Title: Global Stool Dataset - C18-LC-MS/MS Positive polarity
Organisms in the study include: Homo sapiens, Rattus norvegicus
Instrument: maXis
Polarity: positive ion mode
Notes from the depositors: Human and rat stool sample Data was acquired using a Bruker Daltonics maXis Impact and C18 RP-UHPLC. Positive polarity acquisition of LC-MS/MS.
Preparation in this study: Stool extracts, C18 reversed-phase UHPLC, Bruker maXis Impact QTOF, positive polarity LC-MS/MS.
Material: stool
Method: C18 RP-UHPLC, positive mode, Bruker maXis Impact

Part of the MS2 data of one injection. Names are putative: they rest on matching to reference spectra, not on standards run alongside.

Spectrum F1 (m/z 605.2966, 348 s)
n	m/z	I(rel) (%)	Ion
1	180.1014	100
2	303.1693	54	C17H23N2O3+
3	357.1790	28	C20H25N2O4+
4	301.1538	16	C17H21N2O3+
5	462.2034	14	C31H28NO3+
6	317.1490	13	C17H21N2O4+
7	463.2087	13
8	464.2190	11	C31H30NO3+
9	315.1346	10	C20H17N3O+•
10	358.1857	10	C17H28NO7+
11	124.0746	9	C7H10NO+
12	465.2207	6
13	164.0710	5	C9H10NO2+
14	255.1478	5	C16H19N2O+
15	589.2981	5
16	587.2885	5
17	257.1652	5	C16H21N2O+
18	304.1721	4
19	482.2261	4	C26H32N3O6+
20	404.1938	4
21	181.1050	4
-> Ion C33H41N4O7+, likely [M+H]+ of C33H40N4O7; structure open. Likely class: Tetrapyrroles and derivatives. Confidence 0.92.

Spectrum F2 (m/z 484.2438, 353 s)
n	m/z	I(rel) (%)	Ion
1	359.1594	100	C19H23N2O5+
2	331.1646	43	C18H23N2O4+
3	360.1616	24
4	180.1014	24
5	166.0861	23	C9H12NO2+
6	152.0695	17	C8H10NO2+
7	303.1711	14	C20H21N3+•
8	194.0805	12	C10H12NO3+
9	271.1424	11	C16H19N2O2+
10	148.0746	11	C9H10NO+
11	299.1379	10	C17H19N2O3+
12	272.1489	9	C13H22NO5+
13	110.0587	7
14	341.1474	7	C19H21N2O4+
15	361.1621	7
16	332.1657	6
17	300.1414	6
18	343.1647	6	C19H23N2O4+
19	253.1329	6	C16H17N2O+
20	124.0740	5
21	172.0776	4
22	273.1564	4
23	287.1478	4	C14H23O6+
24	389.1600	4
-> Ion C26H34N3O6+, likely [M+H]+ of C26H33N3O6; structure open. Confidence 0.91.

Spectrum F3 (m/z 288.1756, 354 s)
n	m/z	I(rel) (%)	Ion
1	288.1750	100	C21H22N+ (precursor)
2	191.0855	84	C15H11+ loss of C6H11N
3	215.0853	22	C17H11+ loss of C4H11N
4	217.1003	20	C17H13+ loss of C4H9N
5	96.0809	17	C6H10N+
6	196.1117	14	C14H14N+ loss of C7H8
7	216.0923	14	C17H12+•
8	192.0886	14
9	204.0927	13	C16H12+•
10	205.1006	12	C16H13+ loss of C5H9N
11	203.0851	11	C16H11+ loss of C5H11N
12	202.0768	8
13	197.1182	8
14	117.0692	7	C9H9+
15	129.0700	7	C10H9+
16	230.1078	6
17	179.0845	6	C14H11+
18	178.0770	6
19	231.1155	6	C18H15+ loss of C3H7N
20	229.1000	5	C18H13+ loss of C3H9N
21	167.0847	5	C13H11+
22	245.1319	5	C19H17+ loss of C2H5N
23	141.0694	4	C11H9+
24	153.0701	4	C12H9+
25	228.0921	4
-> [M+H]+ of Cyproheptadine (C21H21N); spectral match. CN1CCC(=C2c3ccccc3C=Cc3ccccc32)CC1. Compound class: Benzenoids > Dibenzocycloheptenes.

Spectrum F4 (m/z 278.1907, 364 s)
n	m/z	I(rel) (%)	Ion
1	191.0851	100	C15H11+ loss of C5H13N
2	233.1316	80	C18H17+ loss of C2H7N
3	218.1086	70	C17H14+•
4	117.0696	55	C9H9+
5	205.1002	52	C16H13+ loss of C4H11N
6	105.0698	50	C8H9+
7	155.0847	43	C12H11+
8	179.0845	41	C14H11+ loss of C6H13N
9	192.0908	33
10	278.1898	33	C20H24N+ (precursor)
11	204.0924	31	C16H12+•
12	203.0849	28
13	178.0769	27	C14H10+•
14	129.0695	22	C10H9+
15	234.1339	17
16	193.0993	17
17	115.0539	16	C9H7+
18	217.0997	15
19	91.0538	13	C7H7+
20	219.1115	12
21	206.1026	9
22	180.0895	8
23	190.0773	8
24	103.0542	7	C8H7+
25	141.0697	7	C11H9+
26	156.0894	6
27	118.0728	6
28	231.1163	5
29	194.1041	5
30	106.0738	5
31	153.0689	4	C12H9+
32	142.0742	4
33	128.0614	4
34	207.1116	4
-> The ion is C20H24N+. Likely class: Dibenzocycloheptenes. Confidence 1.00.

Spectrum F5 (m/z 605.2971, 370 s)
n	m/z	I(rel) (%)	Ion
1	299.1386	100	C17H19N2O3+
2	480.2130	89
3	180.1017	82
4	587.2864	57	C33H39N4O6+ loss of H2O
5	462.2019	46	C26H28N3O5+
6	452.2168	46	C25H30N3O5+
7	481.2179	39
8	588.2875	29
9	303.1699	26	C17H23N2O3+
10	300.1414	23
11	287.1384	20	C16H19N2O3+
12	453.2229	18
13	301.1551	16	C17H21N2O3+
14	463.2040	15
15	273.1249	11	C18H15N3+•
16	482.2214	11
17	305.1501	9	C16H21N2O4+
18	303.1319	8	C16H19N2O4+
19	124.0750	8	C7H10NO+
20	166.0861	8	C9H12NO2+
21	392.1955	8	C23H26N3O3+
22	181.1049	7
23	484.2430	7	C26H34N3O6+
24	343.1657	6	C19H23N2O4+
25	289.1538	6	C16H21N2O3+
26	464.2122	6
27	271.1446	5	C16H19N2O2+
28	454.2263	5
29	281.1297	5
30	288.1439	5
31	359.1584	5	C19H23N2O5+
32	389.1732	4	C25H25O4+
33	589.2951	4
-> Ion C33H41N4O7+, likely [M+H]+ of C33H40N4O7; structure open. Likely class: Tetrapyrroles and derivatives. Confidence 0.94.

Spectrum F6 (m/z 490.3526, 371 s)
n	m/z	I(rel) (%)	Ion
1	430.3311	100	C27H44NO3+ loss of C2H4O2
2	273.2217	58	C19H29O+
3	490.3516	53	C29H48NO5+ (precursor)
4	383.2936	39	C26H39O2+
5	431.3337	38
6	412.3199	29	C27H42NO2+ loss of C2H6O3
7	255.2102	25	C19H27+
8	161.1326	23	C12H17+
9	472.3440	18
10	384.2982	11
11	488.3337	10
12	274.2241	9
13	413.3226	9
14	121.0643	9	C8H9O+
15	178.1227	8	C11H16NO+
16	432.3368	8
17	161.0958	7	C11H13O+
18	147.1168	7	C11H15+
19	256.2136	7
20	165.0916	6
21	110.0577	6
22	473.3398	6
23	180.1010	6
24	156.1010	5	C8H14NO2+
25	166.0863	5	C9H12NO2+
26	401.3072	5
27	133.1004	5	C10H13+
28	147.0806	5	C10H11O+
29	213.1630	4	C16H21+
-> Ion C29H48NO5+, likely [M+H]+ of C29H47NO5; structure open. Confidence 0.93.
Structure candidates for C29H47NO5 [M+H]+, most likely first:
- CC(=O)OC1CC(CO)CNC12OC1CC3C4CCC5CC(O)CCC5(C)C4CCC3(C)C1C2C (in silico) 0.15
- CC(=O)OC1CCC2(C)C(CCC3C2CCC2(C)C3CC3OC4(NCC(CO)CC4O)C(C)C32)C1 (in silico) 0.03
- other 0.82

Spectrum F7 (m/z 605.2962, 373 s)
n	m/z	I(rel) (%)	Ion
1	480.2125	100	C26H30N3O6+
2	299.1388	76	C17H19N2O3+
3	452.2167	62	C25H30N3O5+
4	180.1019	50
5	587.2863	49	C33H39N4O6+ loss of H2O
6	462.2016	40	C26H28N3O5+
7	481.2173	39
8	303.1702	24	C17H23N2O3+
9	300.1405	19
10	305.1475	18	C16H21N2O4+
11	453.2203	17
12	588.2903	14
13	482.2208	12
14	463.2040	12
15	287.1394	12	C16H19N2O3+
16	301.1553	12	C20H19N3+•
17	392.1951	10	C23H26N3O3+
18	273.1223	8	C15H17N2O3+
19	124.0752	8	C7H10NO+
20	359.1583	7	C19H23N2O5+
21	166.0862	7	C9H12NO2+
22	454.2224	6
23	464.2123	6
24	408.1948	5	C28H26NO2+
25	181.1060	5
26	289.1541	5	C16H21N2O3+
27	148.0740	5
28	255.1462	5
29	589.2869	4
30	285.1209	4
-> Ion C33H41N4O7+, likely [M+H]+ of C33H40N4O7; structure open. Likely class: Tetrapyrroles and derivatives. Confidence 0.95.

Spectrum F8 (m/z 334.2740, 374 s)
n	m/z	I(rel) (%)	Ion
1	242.2105	100	C14H28NO2+ loss of C7H8
2	334.2726	85	C21H36NO2+ (precursor)
3	91.0540	19	C7H7+
4	243.2143	14
5	119.0841	11
6	301.1546	8
7	105.0715	8
8	143.0827	5
9	189.0551	4
10	175.1472	4	C13H19+
-> The ion is C21H36NO2+. Confidence 0.93.

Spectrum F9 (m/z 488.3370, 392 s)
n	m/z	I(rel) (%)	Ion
1	428.3155	100	C27H42NO3+ loss of C2H4O2
2	271.2055	70	C19H27O+
3	381.2767	47	C26H37O2+
4	488.3355	41	C29H46NO5+ (precursor)
5	410.3065	34
6	429.3190	30
7	470.3237	24	C29H44NO4+ loss of H2O
8	161.1307	24
9	272.2107	17
10	411.3080	12
11	382.2807	10
12	166.0862	9	C9H12NO2+
13	213.1649	9
14	165.0903	8	C10H13O2+
15	180.1002	8
16	343.1641	8
17	110.0592	8	C6H8NO+
18	161.0951	8	C11H13O+
19	159.1149	7
20	178.1208	7
21	253.1924	7
22	471.3344	6
23	218.0808	6	C12H12NO3+
24	430.3210	6
25	121.0681	6
26	201.1638	5	C15H21+
27	211.1115	5	C15H15O+
28	121.0994	5
29	122.0665	5
30	229.1570	5
31	324.2005	5
32	351.2299	5
33	355.2658	5
34	120.0830	5
35	284.0700	5
36	234.1287	5
-> Ion C29H46NO5+, likely [M+H]+ of C29H45NO5; structure open. Likely class: Steroids and steroid derivatives. Confidence 0.93.

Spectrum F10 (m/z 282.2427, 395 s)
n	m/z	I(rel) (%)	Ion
1	165.1638	100	C12H21+
2	109.1010	93	C8H13+
3	237.1852	49	C15H25O2+ loss of C2H7N
4	155.1062	47	C9H15O2+
5	95.0851	26	C7H11+
6	110.1025	20
7	238.1889	18
8	123.1171	12	C9H15+
9	282.2408	11	C17H32NO2+ (precursor)
10	166.1682	10
11	223.1155	9
12	245.1063	9
13	96.0887	9
14	165.0993	9
15	132.0756	8
16	136.0615	8
17	166.1906	7
18	145.1075	7
19	210.1234	6
20	197.9946	6
21	198.0813	6
22	152.0682	6
23	158.1054	6
24	205.1095	6
25	58.8985	6
26	153.0994	6
27	107.0486	6	C7H7O+
28	171.0727	6
29	137.0643	6
30	224.8843	6
31	184.1059	6
32	91.0562	6
33	213.1626	5
34	97.1008	5	C7H13+
35	147.1132	5
36	167.1720	5
-> The ion is C17H32NO2+. Confidence 0.99.

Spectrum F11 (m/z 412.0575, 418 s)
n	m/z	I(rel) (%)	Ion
1	412.0573	100	C17H13F3N3O4S+ (precursor)
2	392.0508	45	C17H12F2N3O4S+ loss of HF
3	333.0841	23	C17H12F3N2O2+ loss of HNO2S
4	313.0772	10	C17H11F2N2O2+ loss of H2FNO2S
5	393.0535	10
6	331.0682	9	C17H10F3N2O2+ loss of H3NO2S
7	332.0758	8	C17H11F3N2O2+•
8	312.0692	5	C17H10F2N2O2+•
9	334.0869	5
10	287.0779	4	C16H10F3N2+
11	330.0620	4
12	394.0495	3
13	267.0727	3
14	286.0714	3
15	311.0620	2
16	249.0805	2
17	329.0760	2
18	269.0876	2	C16H11F2N2+
-> The ion is C17H13F3N3O4S+. Likely class: Azoles. Confidence 1.00.

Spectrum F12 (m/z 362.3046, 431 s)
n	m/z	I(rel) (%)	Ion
1	362.3043	100	C23H40NO2+ (precursor)
2	270.2417	98	C16H32NO2+ loss of C7H8
3	91.0536	17	C7H7+
4	271.2438	16
5	119.0837	8
6	166.0851	7	C9H12NO2+
7	268.1381	7
8	120.0879	6
9	270.2758	5
10	242.1400	4
11	129.0221	4
-> The ion is C23H40NO2+. Confidence 0.93.

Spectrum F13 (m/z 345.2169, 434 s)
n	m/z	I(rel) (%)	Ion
1	285.1948	100	C18H25N2O+ loss of C2H4O2
2	146.0593	36	C9H8NO+
3	284.1992	32	C19H26NO+ loss of CH3NO2
4	345.2178	31	C20H29N2O3+ (precursor)
5	206.0685	30	C10H10N2O3+•
6	184.0755	23	C12H10NO+
7	162.0542	22	C9H8NO2+
8	172.0382	17	C10H6NO2+
9	219.0757	17	C11H11N2O3+
10	187.0856	16	C11H11N2O+
11	161.0708	14	C9H9N2O+
12	216.0645	12	C12H10NO3+
13	201.0655	12	C11H9N2O2+
14	119.0838	11
15	147.0560	11
16	198.0901	10	C13H12NO+
17	160.0631	10
18	310.1768	9
19	170.0599	9	C11H8NO+
20	286.2002	8
21	205.0598	8	C10H9N2O3+
22	145.0536	8
23	157.0748	7	C10H9N2+
24	207.0719	7
25	282.1858	7	C19H24NO+ loss of CH5NO2
26	215.0848	7
27	199.0871	7
28	202.0858	7	C12H12NO2+
29	198.0517	6
30	327.2056	6	C20H27N2O2+ loss of H2O
31	172.0780	6
32	171.0619	6
33	256.2646	6
34	185.0738	6
35	173.0698	6	C10H9N2O+
36	159.0831	6
-> Ion C20H29N2O3+, likely [M+H]+ of C20H28N2O3; structure open. Confidence 0.82.

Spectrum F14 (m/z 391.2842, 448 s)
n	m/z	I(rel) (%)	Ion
1	355.2627	100	C24H35O2+ loss of 2 H2O
2	327.2680	91	C23H35O+ loss of CH2O2 + H2O
3	309.2570	87	C23H33+ loss of CH6O4
4	161.1323	79	C12H17+
5	147.1164	61	C11H15+
6	337.2517	60	C24H33O+ loss of 3 H2O
7	215.1787	60	C16H23+
8	199.1477	49	C15H19+
9	201.1630	45	C15H21+
10	213.1638	42	C16H21+
11	145.1008	41	C11H13+
12	159.1161	39	C12H15+
13	133.1009	31	C10H13+
14	149.1318	28	C11H17+
15	119.0851	27	C9H11+
16	319.2404	25	C24H31+ loss of H8O4
17	373.2725	25	C24H37O3+ loss of H2O
18	107.0853	24	C8H11+
19	185.1318	23	C14H17+
20	135.1161	22	C10H15+
21	356.2657	21
22	187.1477	20	C14H19+
23	121.1006	20	C9H13+
24	173.1319	19	C13H17+
25	328.2708	18
26	175.1479	17	C13H19+
27	245.1525	17	C16H21O2+
28	105.0694	17	C8H9+
29	310.2606	16
30	227.1789	15	C17H23+
31	109.1005	15	C8H13+
32	171.1159	15	C13H15+
33	157.1012	15	C12H13+
34	163.1472	14	C12H19+
35	259.1688	13	C17H23O2+
36	211.1465	13
-> Level 2: 12-Ketolithocholic acid | C24H38O4 | [M+H]+ | CC(CCC(=O)O)C1CCC2C3CCC4CC(O)CCC4(C)C3CC(=O)C12C. Compound class: Steroids and steroid derivatives.

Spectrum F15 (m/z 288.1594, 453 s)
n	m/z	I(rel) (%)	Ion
1	201.0540	100	C12H9O3+ loss of C5H13N
2	131.0491	68	C9H7O+
3	135.0436	52	C8H7O2+
4	115.0536	37	C9H7+
5	171.0431	31	C11H7O2+
6	143.0483	26	C10H7O+
7	103.0545	24	C8H7+
8	161.0592	23	C10H9O2+
9	202.0575	22
10	288.1588	22	C17H22NO3+ (precursor)
11	173.0582	13
12	286.1421	11
13	112.0756	10	C6H10NO+
14	172.0459	10
15	132.0528	8
16	136.0486	8
17	159.0431	7	C10H7O2+
18	144.0526	6
19	116.0572	5
20	151.0992	4
-> Ion C17H22NO3+, likely [M+H]+ of C17H21NO3; structure open. Likely class: Benzodioxoles. Confidence 0.96.
Structure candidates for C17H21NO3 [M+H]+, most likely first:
- 5-(1,3-benzodioxol-5-yl)-1-piperidin-1-ylpent-4-en-1-one, O=C(CCC=Cc1ccc2c(c1)OCO2)N1CCCCC1 (in silico) 0.15
- other 0.85

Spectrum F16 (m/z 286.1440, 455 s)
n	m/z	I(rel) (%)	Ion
1	201.0543	100	C12H9O3+ (*C(=O)C=CC=Cc1ccc2c(c1)OCO2)
2	135.0438	38	C8H7O2+
3	143.0489	32	C10H7O+
4	171.0433	31	C11H7O2+
5	115.0541	26	C9H7+
6	202.0572	15
7	286.1437	13	C17H20NO3+ (precursor)
8	131.0484	11	C9H7O+
9	173.0592	10	C11H9O2+ (*C=CC=Cc1ccc2c(c1)OCO2)
10	159.0436	9	C10H7O2+
11	103.0541	5	C8H7+
12	136.0461	5
-> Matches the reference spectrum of Piperine. Formula C17H19NO3, ion [M+H]+, structure O=C(C=CC=Cc1ccc2c(c1)OCO2)N1CCCCC1. Belongs to Alkaloids and derivatives.

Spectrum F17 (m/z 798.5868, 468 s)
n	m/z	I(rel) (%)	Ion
1	391.2840	100	C24H39O4+
2	373.2737	84	C24H37O3+
3	413.2654	49
4	355.2629	41	C24H35O2+
5	392.2868	24
6	605.3969	22
7	374.2764	21
8	309.2573	20	C23H33+
9	605.8976	20
10	410.2569	18
11	356.2652	12
12	401.2524	10	C21H37O7+
13	337.2512	10	C24H33O+
14	410.7584	9
15	606.3996	6
16	310.2604	5
17	393.2920	4
18	408.3083	4	C24H42NO4+
19	392.2475	4
-> The ion is C48H80NO8+. Another ion of the same compound would help confirm this. Confidence 0.98.

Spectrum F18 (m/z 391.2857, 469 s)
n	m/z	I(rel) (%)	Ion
1	309.2580	100	C23H33+ loss of CH6O4
2	145.1013	63	C11H13+
3	355.2638	49	C24H35O2+ loss of 2 H2O
4	199.1480	21	C15H19+
5	149.1321	21	C11H17+
6	215.1790	20	C16H23+
7	310.2609	20
8	337.2523	20	C24H33O+ loss of 3 H2O
9	201.1632	17	C15H21+
10	213.1633	17	C16H21+
11	147.1167	17	C11H15+
12	227.1791	13	C17H23+
13	159.1164	12	C12H15+
14	161.1319	12	C12H17+
15	133.1008	11	C10H13+
16	356.2663	8
17	245.1528	8	C16H21O2+
18	319.2417	8	C24H31+ loss of H8O4
19	185.1324	8	C14H17+
20	107.0854	8	C8H11+
21	227.1420	8
22	187.1474	7	C14H19+
23	173.1324	7	C13H17+
24	171.1162	7	C13H15+
25	119.0856	6	C9H11+
26	105.0701	6	C8H9+
27	373.2733	6	C24H37O3+ loss of H2O
28	146.1047	6
29	157.1006	6	C12H13+
30	131.0851	6	C10H11+
31	109.1006	6	C8H13+
32	121.1009	6	C9H13+
33	327.2664	5	C23H35O+ loss of CH2O2 + H2O
34	225.1641	5
35	135.1165	4	C10H15+
36	241.1938	4	C18H25+
-> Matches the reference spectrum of 12-Ketolithocholic acid. Formula C24H38O4, ion [M+H]+, structure C1(O)CCC2(C)C(CCC3C2CC(=O)C2(C)C(C(C)CCC(=O)O)CCC32)C1. (Steroids and steroid derivatives) May be an in-source fragment of F17.
